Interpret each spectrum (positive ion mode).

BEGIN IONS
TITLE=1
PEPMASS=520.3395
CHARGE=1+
86.0968 6 C5H12N+
104.1060 22 C5H14NO+
125.0000 8 C2H6O4P+
174.0199 2
184.0728 72 C5H15NO4P+
185.0786 6
186.0752 2
258.1080 4 C8H21NO6P+
265.2142 1
337.2781 3
397.4766 2
481.3246 2
502.3285 10 C26H49NO6P+
503.3391 2
517.3092 2
517.3602 2
518.3811 2
520.3391 100 precursor
END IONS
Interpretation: Fragments are those of a lysophosphatidylcholine. Mass fits LPC 18:2, C26H50NO7P, as [M+H]+. Elutes at 4.5 min.

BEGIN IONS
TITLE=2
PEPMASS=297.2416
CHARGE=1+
81.0726 6
93.0673 4
95.0858 9 C7H11+
99.0797 4 C6H11O+
109.0996 10
121.1008 2
123.1157 6 C9H15+
137.1279 2
139.1120 3
148.1181 2
149.1352 4
163.1212 2
181.1204 2
223.1658 8
233.2249 3
243.2105 8 C18H27+
261.2218 12 C18H29O+
262.2259 3
279.2313 100 C18H31O2+
280.2335 18
281.2385 5
297.2447 18 precursor
END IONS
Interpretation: C18H33O3+; most likely C18H32O3 as [M+H]+. No structure assigned. (p = 0.91). Elutes at 5.3 min.

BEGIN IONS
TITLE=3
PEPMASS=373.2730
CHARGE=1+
81.0695 29 C6H9+
95.0839 12
107.0839 19
119.0843 11 C9H11+
121.0989 11
133.0986 12
145.0997 17
147.1172 17 C11H15+
159.1189 12
161.1322 10 C12H17+
187.1474 12 C14H19+
199.1467 17 C15H19+
201.1670 17
213.1633 13 C16H21+
215.1801 34
261.1841 16 C17H25O2+
309.2581 74 C23H33+
310.2615 19
337.2545 35
338.2602 18 C24H34O+•
355.2637 100 C24H35O2+
356.2684 48
END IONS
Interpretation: The ion is C24H37O3+. Likely class: Steroids and steroid derivatives. May be an in-source fragment. (p = 1.00). Elutes at 5.5 min.

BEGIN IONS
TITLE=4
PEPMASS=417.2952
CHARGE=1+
85.0277 35 C4H5O2+
105.0716 16
106.0492 92 C3H8NO3+
109.1020 11
133.0613 25 C4H9N2O3+
143.0465 13
145.0609 86 C5H9N2O3+
146.0690 17
163.0743 41 C10H11O2+
178.0901 15
191.1079 13
203.1825 14
237.2215 30 C16H29O+
266.2469 27 C17H32NO+
284.2609 13
312.2532 100 C18H34NO3+
313.2608 25
340.2632 14
381.2730 47 C21H37N2O4+
399.2842 39 C21H39N2O5+
399.3206 13
415.2521 18
END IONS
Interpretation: Ion formula probably C21H41N2O6+. (p = 0.78). Elutes at 4.5 min.
Ranked candidates for C21H40N2O6 [M+H]+: CCCCCCCCCCCCCC(O)CC(=O)NCC(=O)NC(CO)C(=O)O (in silico) 0.09; CCCCCCCCCCCCCCC(O)C(=O)NCC(=O)NC(CO)C(=O)O (in silico) 0.05; not listed 0.86

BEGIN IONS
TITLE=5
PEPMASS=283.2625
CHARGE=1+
81.0695 25 C6H9+
83.0852 50 C6H11+
85.1009 38 C6H13+
95.0849 32 C7H11+
97.0642 25 C6H9O+
97.1009 40 C7H13+
109.1008 24 C8H13+
111.0799 22 C7H11O+
111.1164 25 C8H15+
121.1006 32 C9H13+
125.0957 29 C8H13O+
135.1159 45 C10H15+
139.1112 37 C9H15O+
149.1319 41 C11H17+
153.1265 37 C10H17O+
163.1474 37
167.1428 28 C11H19O+
177.1629 33
181.1576 23 C12H21O+
191.1782 24
247.2411 100 C18H31+
265.2520 72 C18H33O+
END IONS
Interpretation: The ion is C18H35O2+. (p = 1.00). Elutes at 5.4 min.

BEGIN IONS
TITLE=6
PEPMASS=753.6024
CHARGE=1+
95.0855 3
109.1007 3
121.1004 4
135.1160 6 C10H15+
149.1320 7 C11H17+
163.1476 6 C12H19+
169.1216 3
177.1639 4 C13H21+
191.1787 3
195.1373 5 C12H19O2+
209.1528 4
223.1679 3
237.1846 3
245.2260 3
249.1845 5 C16H25O2+
263.2007 3
323.2722 5 C24H35+
341.2834 14 C24H37O+
342.2877 3
359.2940 100 C24H39O2+
360.2976 23
361.3006 3
END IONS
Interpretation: The ion is C48H81O6+. Likely class: Steroids and steroid derivatives. (p = 1.00). Elutes at 5.2 min.

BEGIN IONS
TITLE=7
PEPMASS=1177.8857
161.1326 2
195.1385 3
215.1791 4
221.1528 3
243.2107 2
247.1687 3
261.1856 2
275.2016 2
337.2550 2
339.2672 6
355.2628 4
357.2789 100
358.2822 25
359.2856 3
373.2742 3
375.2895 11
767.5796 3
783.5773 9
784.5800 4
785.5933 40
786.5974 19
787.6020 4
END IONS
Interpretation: Not annotated. Elutes at 4.2 min.

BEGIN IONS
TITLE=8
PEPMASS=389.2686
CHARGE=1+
119.0850 3
145.1013 8 C11H13+
147.1161 11 C11H15+
161.1321 3
165.1290 3
171.1163 3
185.1330 3
197.1323 3
199.1482 6 C15H19+
211.1477 3
213.1627 5 C16H21+
231.1732 3
245.1541 3
307.2413 6 C23H31+
325.2523 77 C23H33O+
326.2567 21
335.2367 11 C24H31O+
353.2475 30 C24H33O2+
354.2495 8
371.2576 100 C24H35O3+
372.2622 30
373.2627 5
END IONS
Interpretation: The ion is C24H37O4+. (p = 1.00). Elutes at 3.9 min.

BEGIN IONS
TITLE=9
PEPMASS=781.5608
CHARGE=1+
145.0999 16 C11H13+
147.1150 7
149.1321 8 C11H17+
161.1293 6
185.1328 4 C14H17+
199.1463 8
201.1629 7 C15H21+
213.1619 8
215.1782 6 C16H23+
227.1454 5
245.1519 6 C16H21O2+
309.2571 66 C23H33+
310.2603 17
319.2384 6
337.2509 19 C24H33O+
338.2508 7
355.2621 54 C24H35O2+
356.2664 16
373.2726 90 C24H37O3+
374.2791 22 C24H38O3+•
391.2823 100 C24H39O4+
392.2852 22
END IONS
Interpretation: The ion is C48H77O8+. (p = 1.00). Elutes at 3.9 min.

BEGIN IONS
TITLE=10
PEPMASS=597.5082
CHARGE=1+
81.0694 5 C6H9+
83.0849 4 C6H11+
95.0849 5 C7H11+
97.1006 3
107.0848 3
109.1015 4 C8H13+
111.1157 2
123.1166 7 C9H15+
133.0995 3
141.1271 26 C9H17O+
245.2260 4
253.2513 7 C17H33O+
263.2361 6 C18H31O+
281.2451 7 C18H33O2+
299.2570 100 C18H35O3+
300.2607 15
END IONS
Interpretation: The ion is C36H69O6+. (p = 1.00). Elutes at 5.6 min.

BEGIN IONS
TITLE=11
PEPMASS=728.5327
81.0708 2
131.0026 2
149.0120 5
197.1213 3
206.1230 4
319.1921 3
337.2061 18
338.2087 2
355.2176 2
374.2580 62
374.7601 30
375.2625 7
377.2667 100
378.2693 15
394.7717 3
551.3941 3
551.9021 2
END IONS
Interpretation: Unknown. Elutes at 5.9 min.

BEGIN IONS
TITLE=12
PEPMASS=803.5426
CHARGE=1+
337.2579 2
355.2665 2
373.2732 5 C24H37O3+
408.3047 4
409.1639 2
410.2671 3
411.2581 3
413.2656 100
414.2704 27
415.2781 12
416.2871 4
429.2346 3
433.3004 2
447.2398 4
607.4164 3
END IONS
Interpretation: The ion is C48H76NaO8+. (p = 1.00). Elutes at 4.2 min.

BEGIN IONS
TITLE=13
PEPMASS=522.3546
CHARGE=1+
86.0960 16 C5H12N+
98.9873 3
104.1069 34 C5H14NO+
105.1091 4
123.0434 2
124.9990 18 C2H6O4P+
143.0096 2
184.0728 87 C5H15NO4P+
185.0753 5
258.1122 5
339.2885 2
504.3488 6
505.3478 2
522.3545 100 precursor
END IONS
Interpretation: Level 3: LPC 18:1 | C26H52NO7P | [M+H]+. Double-bond position and branching are not determined. Elutes at 4.9 min.

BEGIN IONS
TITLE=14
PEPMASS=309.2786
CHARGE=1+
81.0713 33
83.0859 31 C6H11+
95.0853 17 C7H11+
97.0636 12 C6H9O+
97.1006 45 C7H13+
107.0852 15 C8H11+
109.0999 37 C8H13+
119.0829 18
121.1015 16 C9H13+
123.1179 25
135.1151 17
137.1331 18
149.1314 19 C11H17+
161.1295 13
163.1473 34 C12H19+
171.1326 13
175.1486 20
179.1447 19
189.1580 12
221.2290 15
245.2253 100 C18H29+
263.2358 66 C18H31O+
END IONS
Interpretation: C20H37O2+; most likely C20H36O2 as [M+H]+. No structure assigned. (p = 0.94). Elutes at 6.4 min.

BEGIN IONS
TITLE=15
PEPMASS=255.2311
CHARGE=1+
81.0692 12 C6H9+
83.0851 12 C6H11+
85.1013 14 C6H13+
95.0861 10 C7H11+
97.0641 11 C6H9O+
97.1031 11
121.1001 12 C9H13+
125.0924 9
135.1166 13 C10H15+
139.1131 16
149.1304 18
153.1275 13 C10H17O+
163.1479 20
167.1443 20
177.1622 13 C13H21+
181.1570 17
195.1743 9 C13H23O+
199.1682 9 C12H23O2+
219.2098 100 C16H27+
237.2212 77 C16H29O+
238.2213 11
255.2293 21 precursor
END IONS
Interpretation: The ion is C16H31O2+. (p = 1.00). Elutes at 4.7 min.

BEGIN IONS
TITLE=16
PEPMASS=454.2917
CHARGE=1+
81.0703 5 C6H9+
93.0701 2
95.0845 2
98.9830 3
142.0243 3
155.0115 4
201.1641 2
216.0637 6
282.2771 13 C18H36NO+
283.2829 3
313.2725 100 C19H37O3+
314.2777 11
393.2363 7
END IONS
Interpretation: Fragments are those of a lysophosphatidylethanolamine. Mass fits LPE 16:0, C21H44NO7P, as [M+H]+. The spectrum gives chain length, not branching or attachment site. Elutes at 4.7 min.

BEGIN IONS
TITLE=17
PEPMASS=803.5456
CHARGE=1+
105.0732 3
147.1080 3
159.1129 3
185.1031 2
205.0911 3
219.1750 3
296.0239 3
337.2012 3
337.2414 3
339.2213 3
355.2601 5
391.2816 13
392.2872 11
413.2658 100
414.2718 24
415.2732 9
429.9786 3
447.2447 5
448.2366 5
465.2581 9 C27H38NaO5+
466.2585 4
493.3157 3
END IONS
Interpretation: Ion formula probably C48H76NaO8+. Likely class: Steroids and steroid derivatives. (p = 0.53). Elutes at 3.7 min.

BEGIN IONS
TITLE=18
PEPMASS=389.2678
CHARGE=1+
157.1002 3
193.1215 8 C12H17O2+
195.1370 4
225.1621 3
227.1423 4
243.1380 3
245.1531 17 C16H21O2+
253.1575 5
271.1682 15 C18H23O2+
272.1721 3
297.1848 3
311.1996 3
317.2261 8 C24H29+
335.2362 42 C24H31O+
336.2396 10
353.2464 100 C24H33O2+
354.2498 26
355.2522 3
369.2403 3
371.2572 54 C24H35O3+
372.2597 13
389.2681 55 precursor
END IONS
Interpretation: The ion is C24H37O4+. Likely class: Steroids and steroid derivatives. (p = 1.00). Elutes at 3.3 min.

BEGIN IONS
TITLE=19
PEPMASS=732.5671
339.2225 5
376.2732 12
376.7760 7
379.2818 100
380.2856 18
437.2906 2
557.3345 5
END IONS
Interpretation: No annotation. Elutes at 6.5 min.

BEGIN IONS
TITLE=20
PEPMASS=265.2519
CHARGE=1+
81.0695 13 C6H9+
83.0855 24 C6H11+
93.0688 5 C7H9+
95.0855 19 C7H11+
97.0651 10 C6H9O+
97.1011 21 C7H13+
107.0842 10
109.0992 15
111.0795 6 C7H11O+
111.1160 7 C8H15+
121.0993 11
123.1158 12 C9H15+
135.1167 22 C10H15+
137.1312 9 C10H17+
139.1125 5
149.1305 12
151.1477 5 C11H19+
153.1282 5
191.1793 7 C14H23+
247.2425 50 C18H31+
248.2435 8
265.2515 100 precursor
END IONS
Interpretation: The ion is C18H33O+. (p = 1.00). Elutes at 5.4 min.

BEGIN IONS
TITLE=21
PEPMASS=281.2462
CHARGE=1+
79.0544 21 C6H7+
81.0698 52 C6H9+
83.0861 20 C6H11+
95.0849 39 C7H11+
97.1007 32 C7H13+
105.0690 10 C8H9+
107.0853 27 C8H11+
109.1001 32 C8H13+
111.1158 9 C8H15+
119.0845 10 C9H11+
121.1007 12 C9H13+
123.1164 34 C9H15+
133.1014 18 C10H13+
141.1264 100 C9H17O+
142.1314 12
169.1552 10
175.1445 7
235.2453 8
245.2265 14 C18H29+
253.2514 10 C17H33O+
263.2373 9 C18H31O+
281.2447 9 precursor
END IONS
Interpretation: The ion is C18H33O2+. May be an in-source fragment. (p = 1.00). Elutes at 5.6 min.

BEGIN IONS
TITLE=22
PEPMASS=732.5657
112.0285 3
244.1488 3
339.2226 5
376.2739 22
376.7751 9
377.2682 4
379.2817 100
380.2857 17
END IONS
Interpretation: No annotation. Elutes at 6.4 min.

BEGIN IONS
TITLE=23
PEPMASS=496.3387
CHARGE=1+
86.0961 5 C5H12N+
104.1062 29 C5H14NO+
105.1099 1
124.9980 6
155.0111 2
184.0726 69 C5H15NO4P+
185.0746 2
258.1110 4
313.2755 1
478.3301 8 C24H49NO6P+
479.3255 2
494.3827 3
496.3390 100 precursor
END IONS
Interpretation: [M+H]+ of LPC 16:0, C24H50NO7P (rule-based lipid annotation). Elutes at 4.8 min.

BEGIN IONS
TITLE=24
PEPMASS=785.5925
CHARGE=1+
133.1090 10
135.0670 10
145.1250 10
152.0811 8
163.1510 9
185.1290 9
192.8783 8
195.1376 15 C12H19O2+
209.1696 9
243.2101 12 C18H27+
299.0466 9
302.1597 10
321.2562 9 C24H33+
344.1676 9
357.2765 100 C24H37O2+
358.2861 27 C24H38O2+•
362.2621 19
390.3113 10 C25H42O3+•
395.6716 13
405.2950 10
449.2990 12
694.3824 10
END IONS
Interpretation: The ion is C48H81O8+. (p = 0.91). Elutes at 4.2 min.

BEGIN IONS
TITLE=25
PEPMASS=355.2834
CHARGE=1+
81.0694 22 C6H9+
95.0862 19 C7H11+
97.1005 11 C7H13+
107.0857 10 C8H11+
109.0999 21 C8H13+
121.1013 15 C9H13+
123.1154 22
133.0986 11
135.1156 9 C10H15+
137.1301 14
147.1174 12
149.1308 16
151.1475 10 C11H19+
161.1305 14
163.1448 13
165.1615 12
175.1449 9
245.2234 57
246.2283 12
263.2367 100 C18H31O+
264.2392 31
337.2744 41 C21H37O3+
END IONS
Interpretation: C21H38O4, seen as [M+H]+: MG 18:2. Elutes at 6.0 min.

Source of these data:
Organism: Homo sapiens
Acquired on: maXis
Sample metadata: clinical group: liver cirrhosis; material: feces; method: reverse phase C18, ESI positive, maXis II; extract: methanol-water (1:1)
Title: twin study
Repository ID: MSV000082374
